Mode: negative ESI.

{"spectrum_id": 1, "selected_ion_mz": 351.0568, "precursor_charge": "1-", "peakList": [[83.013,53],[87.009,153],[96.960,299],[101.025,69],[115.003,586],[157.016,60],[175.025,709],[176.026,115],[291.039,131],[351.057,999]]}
The ion is C12H15O12-. Confidence 0.97. It comes off at 0.8 min. CE 15.
Fragment ions: 83.013 = C4H3O2-; 87.009 = C3H3O3-; 101.025 = C4H5O3-; 115.003 = C4H3O4-; 157.016 = C6H5O5-; 175.025 = C6H7O6-; 351.057 = C12H15O12- (precursor)

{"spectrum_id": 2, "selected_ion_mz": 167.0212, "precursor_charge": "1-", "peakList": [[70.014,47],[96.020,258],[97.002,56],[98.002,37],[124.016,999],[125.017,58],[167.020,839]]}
The ion is C5H3N4O3-. Likely class: Imidazopyrimidines. Confidence 1.00. It comes off at 0.9 min. CE 15.
Fragment ions: 96.020 = C3H2N3O- loss of C2HNO2; 124.016 = C4H2N3O2- loss of HNCO; 167.020 = C5H3N4O3- (precursor)

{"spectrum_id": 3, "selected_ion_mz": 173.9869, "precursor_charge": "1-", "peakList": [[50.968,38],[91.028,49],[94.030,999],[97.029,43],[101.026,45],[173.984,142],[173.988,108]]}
C5H4NO4S-; most likely C5H5NO4S as [M-H]-. No structure assigned. Confidence 0.91. It comes off at 0.9 min. CE 15.
Fragment ions: 94.030 = C5H4NO- loss of SO3; 173.988 = C5H4NO4S- (precursor)

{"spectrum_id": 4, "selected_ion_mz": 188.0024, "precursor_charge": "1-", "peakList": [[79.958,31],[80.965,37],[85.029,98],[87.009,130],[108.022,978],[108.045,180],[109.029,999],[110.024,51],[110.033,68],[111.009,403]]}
C6H6NO4S-; most likely C6H7NO4S as [M-H]-. No structure assigned. Confidence 0.94. It comes off at 1.0 min. CE 15.
Chance of each structure for C6H7NO4S [M-H]-: 2-aminophenol-4-sulfonic acid, Nc1cc(S(=O)(=O)O)ccc1O (0.14); none of these (0.86)
Fragment ions: 85.029 = C4H5O2-; 87.009 = C3H3O3-; 108.045 = C6H6NO- loss of SO3; 109.029 = C6H5O2- loss of HNO2S; 110.024 = C5H4NO2- loss of CH2O2S; 111.009 = C5H3O3- loss of CH3NOS

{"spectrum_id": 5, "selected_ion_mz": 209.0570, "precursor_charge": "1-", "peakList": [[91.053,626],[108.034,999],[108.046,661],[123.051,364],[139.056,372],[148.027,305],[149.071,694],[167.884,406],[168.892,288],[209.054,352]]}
Ion C9H9N2O4-; neutral C9H10N2O4, RDBE 6; structure open. It comes off at 1.2 min. CE 15.
Fragment ions: 108.046 = C6H6NO-

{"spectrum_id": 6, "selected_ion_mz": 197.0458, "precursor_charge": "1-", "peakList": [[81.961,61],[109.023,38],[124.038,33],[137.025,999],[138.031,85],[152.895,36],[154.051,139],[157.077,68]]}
The ion is C9H9O5-. Confidence 1.00. It comes off at 1.6 min. CE 15.
Fragment ions: 137.025 = C7H5O3- loss of C2H4O2

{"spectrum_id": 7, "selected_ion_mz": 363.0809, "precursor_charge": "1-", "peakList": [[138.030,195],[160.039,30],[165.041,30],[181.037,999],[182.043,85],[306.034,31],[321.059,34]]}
The ion is C12H11N8O6-. Likely class: Imidazopyrimidines. Confidence 0.98. It comes off at 1.7 min. CE 15.
Fragment ions: 138.030 = C5H4N3O2-; 181.037 = C6H5N4O3-

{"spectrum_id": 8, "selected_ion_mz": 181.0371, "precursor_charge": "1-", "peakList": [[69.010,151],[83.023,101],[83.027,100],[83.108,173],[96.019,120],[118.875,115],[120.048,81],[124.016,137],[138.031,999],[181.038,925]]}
The ion is C6H5N4O3-. Likely class: Imidazopyrimidines. Confidence 0.99. It comes off at 1.7 min. CE 15.
Fragment ions: 69.010 = C2HN2O-; 96.019 = C3H2N3O- loss of C3H3NO2; 124.016 = C4H2N3O2- loss of C2H3NO; 138.031 = C5H4N3O2- loss of HNCO; 181.038 = C6H5N4O3- (precursor)

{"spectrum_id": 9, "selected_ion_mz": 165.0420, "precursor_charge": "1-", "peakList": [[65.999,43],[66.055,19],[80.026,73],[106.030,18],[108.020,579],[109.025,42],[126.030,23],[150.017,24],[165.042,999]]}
[M-H]- of 1-Methylxanthine (C6H6N4O2); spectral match. c1(=O)[nH]c2nc[nH]c2c(=O)n1C. (Organoheterocyclic compounds / Imidazopyrimidines). It comes off at 1.8 min. CE 15.
Fragment ions: 65.999 = C3NO- loss of C3H5N3O; 80.026 = C3H2N3- loss of C3H3NO2; 108.020 = C4H2N3O- loss of C2H3NO; 126.030 = C4H4N3O2- loss of C2HN; 165.042 = C6H5N4O2- (precursor)

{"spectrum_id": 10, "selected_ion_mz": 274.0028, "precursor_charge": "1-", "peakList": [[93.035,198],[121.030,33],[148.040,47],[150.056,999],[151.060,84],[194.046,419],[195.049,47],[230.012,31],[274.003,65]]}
[M-H]- of 4-Hydroxyhippuric acid sulfate (C9H9NO7S); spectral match. O=C(O)CNC(=O)c1cccc(OS(=O)(=O)O)c1. (Organic acids and derivatives > Carboxylic acids and derivatives). It comes off at 1.8 min. CE 15.
Fragment ions: 93.035 = C6H5O-; 121.030 = C7H5O2-; 148.040 = C8H6NO2-; 150.056 = C8H8NO2-; 194.046 = C9H8NO4- loss of SO3; 274.003 = C9H8NO7S- (precursor)

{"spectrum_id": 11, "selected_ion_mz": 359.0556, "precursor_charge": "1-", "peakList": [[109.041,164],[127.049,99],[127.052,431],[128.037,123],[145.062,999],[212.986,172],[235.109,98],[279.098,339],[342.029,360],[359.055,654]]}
C13H15N2O8S-; most likely C13H16N2O8S as [M-H]-. No structure assigned. Likely class: Carboxylic acids and derivatives. Confidence 0.92. It comes off at 1.8 min. CE 15.
Chance of each structure for C13H16N2O8S [M-H]-: NC(=O)CCC(NC(=O)Cc1ccc(OS(=O)(=O)O)cc1)C(=O)O (in silico) (0.16); NC(=O)CCC(NC(=O)Cc1cccc(OS(=O)(=O)O)c1)C(=O)O (in silico) (0.04); none of these (0.80)
Fragment ions: 109.041 = C5H5N2O-; 127.052 = C5H7N2O2-; 145.062 = C5H9N2O3-; 212.986 = C8H5O5S-; 235.109 = C12H15N2O3-; 279.098 = C13H15N2O5- loss of SO3; 342.029 = C13H12NO8S- loss of NH3; 359.055 = C13H15N2O8S- (precursor)

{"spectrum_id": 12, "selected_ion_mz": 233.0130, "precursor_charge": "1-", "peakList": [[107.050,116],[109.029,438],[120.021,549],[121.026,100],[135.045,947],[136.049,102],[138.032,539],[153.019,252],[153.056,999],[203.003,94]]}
C8H9O6S-; most likely C8H10O6S as [M-H]-. No structure assigned. Likely class: Organic sulfuric acids and derivatives. Confidence 0.98. It comes off at 1.9 min. CE 15.
Chance of each structure for C8H10O6S [M-H]-: vanillyl alcohol 4-sulfate, COc1cc(CO)ccc1OS(=O)(=O)O (0.47); none of these (0.53)
Fragment ions: 107.050 = C7H7O-; 109.029 = C6H5O2-; 135.045 = C8H7O2- loss of H2O4S; 153.019 = C7H5O4- loss of CH4O2S; 153.056 = C8H9O3- loss of SO3; 203.003 = C7H7O5S- loss of CH2O

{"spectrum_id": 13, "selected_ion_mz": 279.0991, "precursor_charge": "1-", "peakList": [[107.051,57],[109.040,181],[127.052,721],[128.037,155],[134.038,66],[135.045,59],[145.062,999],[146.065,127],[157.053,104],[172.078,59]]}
C13H15N2O5-; most likely C13H16N2O5 as [M-H]-. No structure assigned. Likely class: Carboxylic acids and derivatives. Confidence 0.91. It comes off at 1.9 min. CE 15.
Chance of each structure for C13H16N2O5 [M-H]-: 3-hydroxyphenylacetoylglutamine, NC(=O)CCC(NC(=O)Cc1cccc(O)c1)C(=O)O (0.12); NC(=O)CCC(NC(=O)Cc1ccc(O)cc1)C(=O)O (in silico) (0.04); none of these (0.84)
Fragment ions: 107.051 = C7H7O-; 109.040 = C5H5N2O-; 127.052 = C5H7N2O2-; 128.037 = C5H6NO3-; 135.045 = C8H7O2-; 145.062 = C5H9N2O3-; 172.078 = C11H10NO-

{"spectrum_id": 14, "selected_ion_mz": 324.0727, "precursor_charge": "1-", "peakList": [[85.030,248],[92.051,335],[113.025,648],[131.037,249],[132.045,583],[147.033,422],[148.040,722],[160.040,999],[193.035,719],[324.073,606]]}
C14H14NO8-; most likely C14H15NO8 as [M-H]-. No structure assigned. Confidence 0.99. It comes off at 2.0 min. CE 15.
Fragment ions: 85.030 = C4H5O2-; 92.051 = C6H6N-; 113.025 = C5H5O3-; 132.045 = C8H6NO-; 148.040 = C8H6NO2-; 160.040 = C9H6NO2-; 193.035 = C6H9O7-; 324.073 = C14H14NO8- (precursor)

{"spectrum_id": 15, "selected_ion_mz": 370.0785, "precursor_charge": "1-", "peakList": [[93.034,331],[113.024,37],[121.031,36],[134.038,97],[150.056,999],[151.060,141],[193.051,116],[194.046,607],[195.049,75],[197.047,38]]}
The ion is C15H16NO10-. Confidence 1.00. It comes off at 2.0 min. CE 15.
Fragment ions: 93.034 = C6H5O-; 150.056 = C8H8NO2-; 193.051 = C10H9O4-; 194.046 = C9H8NO4-

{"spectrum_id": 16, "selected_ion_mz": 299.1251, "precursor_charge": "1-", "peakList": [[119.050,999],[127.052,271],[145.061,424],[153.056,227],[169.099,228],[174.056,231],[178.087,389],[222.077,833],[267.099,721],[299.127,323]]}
C13H19N2O6-; most likely C13H20N2O6 as [M-H]-. No structure assigned. Likely class: Carboxylic acids and derivatives. Confidence 0.91. It comes off at 2.0 min. CE 15.
Fragment ions: 119.050 = C8H7O-; 127.052 = C5H7N2O2-; 145.061 = C5H9N2O3-; 153.056 = C8H9O3-; 169.099 = C8H13N2O2-; 174.056 = C10H8NO2-; 178.087 = C10H12NO2-; 222.077 = C11H12NO4- loss of C2H7NO2; 267.099 = C12H15N2O5- loss of CH4O; 299.127 = C13H19N2O6- (precursor)

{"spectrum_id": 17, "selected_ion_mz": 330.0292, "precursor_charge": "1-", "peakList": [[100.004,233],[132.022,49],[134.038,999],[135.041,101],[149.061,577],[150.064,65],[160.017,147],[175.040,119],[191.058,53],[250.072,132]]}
C12H12NO8S-; most likely C12H13NO8S as [M-H]-. No structure assigned. Likely class: Carboxylic acids and derivatives. Confidence 0.99. It comes off at 2.1 min. CE 15.
Fragment ions: 100.004 = C3H2NO3-; 149.061 = C9H9O2-; 175.040 = C10H7O3-; 250.072 = C12H12NO5- loss of SO3

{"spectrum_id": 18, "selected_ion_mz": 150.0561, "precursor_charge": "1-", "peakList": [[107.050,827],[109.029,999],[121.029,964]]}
C8H8NO2-; most likely C8H9NO2 as [M-H]-. No structure assigned. Confidence 0.91. It comes off at 2.1 min. CE 15.
Chance of each structure for C8H9NO2 [M-H]-: NC=Cc1ccc(O)cc1O (in silico) (0.07); 1-aci-nitro-2-(phenyl)ethane, [O-][N+](O)=CCc1ccccc1 (0.03); Phenylglycine, NC(C(=O)O)c1ccccc1 (0.03); none of these (0.87)
Fragment ions: 107.050 = C7H7O- loss of HNCO; 109.029 = C6H5O2- loss of C2H3N; 121.029 = C7H5O2- loss of CH3N

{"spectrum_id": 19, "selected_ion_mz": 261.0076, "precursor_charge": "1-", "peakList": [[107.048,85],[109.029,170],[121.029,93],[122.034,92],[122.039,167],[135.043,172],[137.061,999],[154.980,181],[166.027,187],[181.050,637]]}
C9H9O7S-; most likely C9H10O7S as [M-H]-. No structure assigned. Confidence 0.91. It comes off at 2.1 min. CE 15.
Fragment ions: 109.029 = C6H5O2-; 121.029 = C7H5O2-; 137.061 = C8H9O2-; 181.050 = C9H9O4- loss of SO3

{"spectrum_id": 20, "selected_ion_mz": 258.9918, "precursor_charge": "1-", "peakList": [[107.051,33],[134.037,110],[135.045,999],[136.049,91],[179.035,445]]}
C9H7O7S-; most likely C9H8O7S as [M-H]-. No structure assigned. Likely class: Cinnamic acids and derivatives. Confidence 0.98. It comes off at 2.2 min. CE 15.
Chance of each structure for C9H8O7S [M-H]-: caffeic acid 3-sulfate, O=C(O)C=Cc1ccc(O)c(OS(=O)(=O)O)c1 (0.12); Caffeic acid 4-O-sulfate, O=C(O)C=Cc1ccc(OS(=O)(=O)O)c(O)c1 (0.11); none of these (0.77)
Fragment ions: 135.045 = C8H7O2-; 179.035 = C9H7O4- loss of SO3

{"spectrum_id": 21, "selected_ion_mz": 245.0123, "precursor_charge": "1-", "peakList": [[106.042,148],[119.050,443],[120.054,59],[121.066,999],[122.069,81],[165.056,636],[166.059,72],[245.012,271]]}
[M-H]-, C9H10O6S, c1c(CCC(=O)O)cccc1OS(=O)(=O)O, 3-(3-Hydroxyphenyl)propionic acid sulfate [level 2]. Compound class: Phenylpropanoids and polyketides > Phenylpropanoic acids. It comes off at 2.3 min. CE 15.
Fragment ions: 119.050 = C8H7O-; 121.066 = C8H9O-; 165.056 = C9H9O3- loss of SO3; 245.012 = C9H9O6S- (precursor)

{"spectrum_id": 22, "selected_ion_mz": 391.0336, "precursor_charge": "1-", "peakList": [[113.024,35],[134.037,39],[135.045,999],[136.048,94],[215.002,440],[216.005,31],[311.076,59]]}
C14H15O11S-; most likely C14H16O11S as [M-H]-. No structure assigned. Likely class: Organooxygen compounds. Confidence 0.99. It comes off at 2.4 min. CE 15.
Chance of each structure for C14H16O11S [M-H]-: C=Cc1ccc(OC2OC(C(=O)O)C(O)C(O)C2O)c(OS(=O)(=O)O)c1 (in silico) (0.06); C=Cc1ccc(OS(=O)(=O)O)c(OC2OC(C(=O)O)C(O)C(O)C2O)c1 (in silico) (0.04); none of these (0.90)
Fragment ions: 135.045 = C8H7O2-; 215.002 = C8H7O5S-; 311.076 = C14H15O8- loss of SO3

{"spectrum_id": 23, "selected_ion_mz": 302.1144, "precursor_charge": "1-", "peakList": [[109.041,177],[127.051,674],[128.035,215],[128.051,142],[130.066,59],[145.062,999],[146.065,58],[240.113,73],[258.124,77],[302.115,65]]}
The ion is C15H16N3O4-. Likely class: Carboxylic acids and derivatives. Confidence 1.00. It comes off at 2.5 min. CE 15.
Fragment ions: 109.041 = C5H5N2O-; 127.051 = C5H7N2O2-; 128.035 = C5H6NO3-; 128.051 = C9H6N-; 130.066 = C9H8N-; 145.062 = C5H9N2O3-; 240.113 = C14H14N3O- loss of CH2O3; 258.124 = C14H16N3O2- loss of CO2; 302.115 = C15H16N3O4- (precursor)

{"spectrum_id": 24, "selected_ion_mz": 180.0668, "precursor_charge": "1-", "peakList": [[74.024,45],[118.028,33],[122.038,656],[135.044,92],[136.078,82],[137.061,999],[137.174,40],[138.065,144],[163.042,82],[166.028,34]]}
The ion is C9H10NO3-. Confidence 1.00. It comes off at 2.6 min. CE 15.
Fragment ions: 74.024 = C2H4NO2-; 135.044 = C8H7O2- loss of CH3NO; 136.078 = C8H10NO- loss of CO2; 137.061 = C8H9O2- loss of HNCO; 163.042 = C9H7O3- loss of NH3

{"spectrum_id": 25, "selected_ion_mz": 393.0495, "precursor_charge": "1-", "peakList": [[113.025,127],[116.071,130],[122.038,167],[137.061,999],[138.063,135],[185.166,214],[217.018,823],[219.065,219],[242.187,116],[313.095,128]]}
C14H17O11S-; most likely C14H18O11S as [M-H]-. No structure assigned. Likely class: Organooxygen compounds. Confidence 0.95. It comes off at 2.6 min. CE 15.
Fragment ions: 113.025 = C5H5O3-; 137.061 = C8H9O2-; 217.018 = C8H9O5S-; 219.065 = C12H11O4-; 313.095 = C14H17O8- loss of SO3

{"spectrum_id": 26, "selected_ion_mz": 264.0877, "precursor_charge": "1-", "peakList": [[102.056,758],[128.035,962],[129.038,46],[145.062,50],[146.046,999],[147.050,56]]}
[M-H]- of C13H15NO5: N-Phenylacetylglutamic acid, O=C(O)CCC(NC(=O)Cc1ccccc1)C(=O)O. Likely class: Carboxylic acids and derivatives. Confidence 0.92. It comes off at 2.8 min. CE 15.
Chance of each structure for C13H15NO5 [M-H]-: N-Phenylacetylglutamic acid, O=C(O)CCC(NC(=O)Cc1ccccc1)C(=O)O (0.92); none of these (0.08)
Fragment ions: 102.056 = C4H8NO2-; 128.035 = C5H6NO3-; 146.046 = C5H8NO4-

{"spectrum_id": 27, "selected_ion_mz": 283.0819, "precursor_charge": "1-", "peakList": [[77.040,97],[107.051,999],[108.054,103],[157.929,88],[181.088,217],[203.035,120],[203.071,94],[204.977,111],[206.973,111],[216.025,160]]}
The ion is C13H15O7-. Confidence 0.94. It comes off at 2.9 min. CE 15.
Fragment ions: 77.040 = C6H5-; 107.051 = C7H7O-; 181.088 = C10H13O3-; 203.035 = C11H7O4- loss of C2H8O3; 203.071 = C12H11O3- loss of CH4O4

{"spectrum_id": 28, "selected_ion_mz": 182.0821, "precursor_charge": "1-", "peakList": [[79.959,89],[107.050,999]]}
Tentative composition C9H12NO3-. Confidence 0.84. It comes off at 3.0 min. CE 15.
Fragment ions: 107.050 = C7H7O- loss of C2H5NO2

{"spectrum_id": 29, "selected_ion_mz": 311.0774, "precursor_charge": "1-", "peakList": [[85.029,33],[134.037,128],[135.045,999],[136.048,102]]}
C14H15O8-; most likely C14H16O8 as [M-H]-. No structure assigned. Likely class: Organooxygen compounds. Confidence 0.98. It comes off at 3.1 min. CE 15.
Chance of each structure for C14H16O8 [M-H]-: C=Cc1ccc(OC2OC(C(=O)O)C(O)C(O)C2O)c(O)c1 (0.23); C=Cc1ccc(O)c(OC2OC(C(=O)O)C(O)C(O)C2O)c1 (in silico) (0.03); none of these (0.74)
Fragment ions: 135.045 = C8H7O2-

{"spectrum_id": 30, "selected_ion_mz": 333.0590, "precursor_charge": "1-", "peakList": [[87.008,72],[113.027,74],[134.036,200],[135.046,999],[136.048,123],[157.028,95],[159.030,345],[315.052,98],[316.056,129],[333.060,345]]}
C14H14NaO8-; most likely C14H16O8 as [M+Na-2H]-. No structure assigned. Likely class: Organooxygen compounds. This ion alone may not settle the call. Confidence 0.92. It comes off at 3.2 min. CE 15.
Fragment ions: 135.046 = C8H7O2-; 157.028 = C8H6NaO2-; 159.030 = C6H7O5-; 333.060 = C14H14NaO8- (precursor)

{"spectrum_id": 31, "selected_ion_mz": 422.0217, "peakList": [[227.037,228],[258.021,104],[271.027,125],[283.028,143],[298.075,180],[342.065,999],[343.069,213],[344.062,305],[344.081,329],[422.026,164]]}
Unknown. It comes off at 3.2 min. CE 15.

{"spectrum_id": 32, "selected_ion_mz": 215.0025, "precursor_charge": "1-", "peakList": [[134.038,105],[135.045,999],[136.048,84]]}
C8H7O5S-; most likely C8H8O5S as [M-H]-. No structure assigned. Confidence 1.00. It comes off at 3.6 min. CE 15.
Chance of each structure for C8H8O5S [M-H]-: (5-ethenyl-2-hydroxyphenyl)oxidanesulfonic acid, C=Cc1ccc(O)c(OS(=O)(=O)O)c1 (0.21); (4-ethenyl-2-hydroxyphenyl) hydrogen sulfate, C=Cc1ccc(OS(=O)(=O)O)c(O)c1 (in silico) (0.05); none of these (0.74)
Fragment ions: 135.045 = C8H7O2- loss of SO3

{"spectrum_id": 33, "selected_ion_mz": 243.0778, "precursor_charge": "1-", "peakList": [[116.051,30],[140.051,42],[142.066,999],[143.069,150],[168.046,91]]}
C13H11N2O3-; most likely C13H12N2O3 as [M-H]-. No structure assigned. Confidence 0.97. It comes off at 3.8 min. CE 15.
Chance of each structure for C13H12N2O3 [M-H]-: Indolyl-3-acryloylglycine, O=C(O)CNC(=O)C=Cc1c[nH]c2ccccc12 (0.30); 2-[3-(1H-indol-2-yl)prop-2-enoylamino]acetic acid, O=C(O)CNC(=O)C=Cc1cc2ccccc2[nH]1 (0.28); none of these (0.42)
Fragment ions: 140.051 = C10H6N-; 142.066 = C10H8N-; 168.046 = C11H6NO- loss of C2H5NO2

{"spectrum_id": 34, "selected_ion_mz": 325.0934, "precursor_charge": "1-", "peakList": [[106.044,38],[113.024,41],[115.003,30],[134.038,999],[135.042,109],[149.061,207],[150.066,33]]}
C15H17O8-; most likely C15H18O8 as [M-H]-. No structure assigned. Likely class: Organooxygen compounds. Confidence 0.93. It comes off at 3.8 min. CE 15.
Chance of each structure for C15H18O8 [M-H]-: 4-vinylguaiacol glucuronide, C=Cc1ccc(OC2OC(C(=O)O)C(O)C(O)C2O)c(OC)c1 (0.45); none of these (0.55)
Fragment ions: 113.024 = C5H5O3-; 149.061 = C9H9O2-

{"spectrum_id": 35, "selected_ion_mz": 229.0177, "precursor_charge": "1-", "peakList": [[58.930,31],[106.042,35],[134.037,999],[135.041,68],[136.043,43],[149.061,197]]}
C9H9O5S-; most likely C9H10O5S as [M-H]-. No structure assigned. Likely class: Organic sulfuric acids and derivatives. Confidence 0.96. It comes off at 3.9 min. CE 15.
Chance of each structure for C9H10O5S [M-H]-: 4-vinylguaiacol sulfate, C=Cc1ccc(OS(=O)(=O)O)c(OC)c1 (0.46); none of these (0.54)
Fragment ions: 149.061 = C9H9O2- loss of SO3

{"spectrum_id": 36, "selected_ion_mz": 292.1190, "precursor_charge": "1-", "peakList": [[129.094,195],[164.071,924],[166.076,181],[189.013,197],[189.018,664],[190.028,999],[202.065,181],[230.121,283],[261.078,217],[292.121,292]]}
Tentative composition C15H18NO5-. Confidence 0.81. It comes off at 3.9 min. CE 15.
Fragment ions: 164.071 = C9H10NO2-; 202.065 = C15H8N- loss of H10O5; 261.078 = C14H13O5- loss of CH5N; 292.121 = C15H18NO5- (precursor)

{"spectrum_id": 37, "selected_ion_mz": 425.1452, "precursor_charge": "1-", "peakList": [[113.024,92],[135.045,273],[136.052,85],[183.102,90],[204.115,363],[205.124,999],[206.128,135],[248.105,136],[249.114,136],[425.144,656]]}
C20H25O10-; most likely C20H26O10 as [M-H]-. No structure assigned. Likely class: Organooxygen compounds. Confidence 0.95. It comes off at 4.0 min. CE 15.
Chance of each structure for C20H26O10 [M-H]-: delta-CEHC glucuronide, Cc1cc(OC2OC(C(=O)O)C(O)C(O)C2O)cc2c1OC(C)(CCC(=O)O)CC2 (0.43); CC(=CCC(=O)O)CCc1cc(O)c(C)cc1OC1OC(C(=O)O)C(O)C(O)C1O (in silico) (0.04); none of these (0.53)
Fragment ions: 113.024 = C5H5O3-; 135.045 = C8H7O2-; 183.102 = C10H15O3-; 205.124 = C13H17O2-; 249.114 = C14H17O4-; 425.144 = C20H25O10- (precursor)

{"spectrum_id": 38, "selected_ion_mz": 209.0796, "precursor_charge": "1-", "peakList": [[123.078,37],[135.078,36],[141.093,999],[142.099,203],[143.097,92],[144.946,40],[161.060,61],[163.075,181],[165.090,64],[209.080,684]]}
The ion is C9H14NaO4-. This ion alone may not settle the call. Confidence 0.98. It comes off at 4.3 min. CE 15.
Fragment ions: 141.093 = C8H13O2- loss of CHNaO2; 163.075 = C8H12NaO2- loss of CH2O2; 165.090 = C8H14NaO2- loss of CO2; 209.080 = C9H14NaO4- (precursor)

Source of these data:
Mass spectrometer: Waters SYNAPT G2-S
